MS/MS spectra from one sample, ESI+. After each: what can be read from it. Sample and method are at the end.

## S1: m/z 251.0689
INTENSE (>33%): 76.022 [C2H6NS+ (loss of C6H9NO5)],130.032 [C5H8NOS+ (loss of C3H7NO4)],148.042 [C5H10NO2S+ (loss of C3H5NO3)],233.059 [C8H13N2O4S+ (loss of H2O)] | MODERATE (8-33%): 76.040 [C2H6NO2+ (loss of C6H9NO3S)],84.044 [C4H6NO+ (loss of C4H9NO4S)],114.037 [C5H8NS+ (loss of C3H7NO5)],116.016 [C4H6NOS+ (loss of C4H9NO4)],144.011 [C5H6NO2S+ (loss of C3H9NO3)],162.022 [C5H8NO3S+ (loss of C3H7NO2)]
Likely formula C8H14N2O5S ([M+H]+, ion C8H15N2O5S+). (p = 0.95). Observed at 0.4 min.

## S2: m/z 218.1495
INTENSE (>33%): 84.081 [C5H10N+ (loss of C4H10N2O3)] | MODERATE (8-33%): 85.028 [C4H5O2+ (loss of C5H15N3O)],129.102 [C6H13N2O+ (loss of C3H7NO2)],172.952,201.123 [C9H17N2O3+ (loss of NH3)],218.149 [precursor] | FAINT (<8%): 60.081,147.113 [C6H15N2O2+ (loss of C3H5NO)],159.065,194.943
Ion formula C9H20N3O3+; adduct and structure open. (p = 1.00). Observed at 0.5 min.

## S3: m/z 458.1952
INTENSE (>33%): 76.022 [C2H6NS+],123.117 [C9H15+],162.022 [C5H8NO3S+],179.048 | MODERATE (8-33%): 86.096 [C5H12N+],151.111 [C10H15O+],233.058,308.090 [C10H18N3O6S+ (loss of C10H14O)] | FAINT (<8%): 144.011 [C5H6NO2S+],431.113
Likely formula C20H31N3O7S ([M+H]+, ion C20H32N3O7S+). (p = 0.98). Observed at 3.2 min.
Chance of each structure for C20H31N3O7S [M+H]+: CCCCCC=CC=CC(=O)NC(CCC(=O)NC(CS)C(=O)NCC(=O)O)C(=O)O, p=0.11; not listed, p=0.89

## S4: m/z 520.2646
INTENSE (>33%): 104.107 [C5H14NO+],184.073,313.273 [C19H37O3+],433.230 | MODERATE (8-33%): 86.096 [C5H12N+],120.966,146.982 [C2H5NaO4P+],207.998 [C3H8NNaO6P+],314.277,415.221 [C19H37NaO6P+ (loss of C3H7NO3)]
Ion formula C22H44NNaO9P+; adduct and structure open. Likely class: Glycerophospholipids. (p = 0.91). Observed at 6.2 min.

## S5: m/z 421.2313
INTENSE (>33%): 146.981 [C2H5NaO4P+],421.232 [precursor] | MODERATE (8-33%): 155.010,183.041,221.054 [C6H15NaO5P+],321.144 [C12H27NaO6P+ (loss of C6H12O)] | FAINT (<8%): 98.984,156.013,184.045,203.044 [C6H13NaO4P+]
C18H39O7P, [M+Na]+: Tri(butoxyethyl)phosphate or an isomer (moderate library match). CCCCOCCOP(=O)(OCCOCCCC)OCCOCCCC. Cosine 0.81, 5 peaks. Observed at 6.6 min.

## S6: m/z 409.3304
INTENSE (>33%): 57.070 [C4H9+],71.086 [C5H11+],85.101 [C6H13+],151.076 [C9H11O2+] | MODERATE (8-33%): 113.000,165.091 [C10H13O2+],169.026,177.091 [C11H13O2+],179.106 [C11H15O2+],191.106 [C12H15O2+]
Ion formula probably C25H45O4+. (p = 0.68). Observed at 8.5 min.

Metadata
Sample origin: Mus musculus
MS platform: Q Exactive
Study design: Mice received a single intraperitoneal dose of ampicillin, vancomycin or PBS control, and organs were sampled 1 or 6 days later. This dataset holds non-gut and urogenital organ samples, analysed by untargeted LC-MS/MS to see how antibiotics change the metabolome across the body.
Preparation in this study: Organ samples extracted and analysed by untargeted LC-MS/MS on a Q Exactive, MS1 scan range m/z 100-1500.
This injection: sex: female; material: lung
Data set: ABX 3D Mouse Plates 22-28
Repository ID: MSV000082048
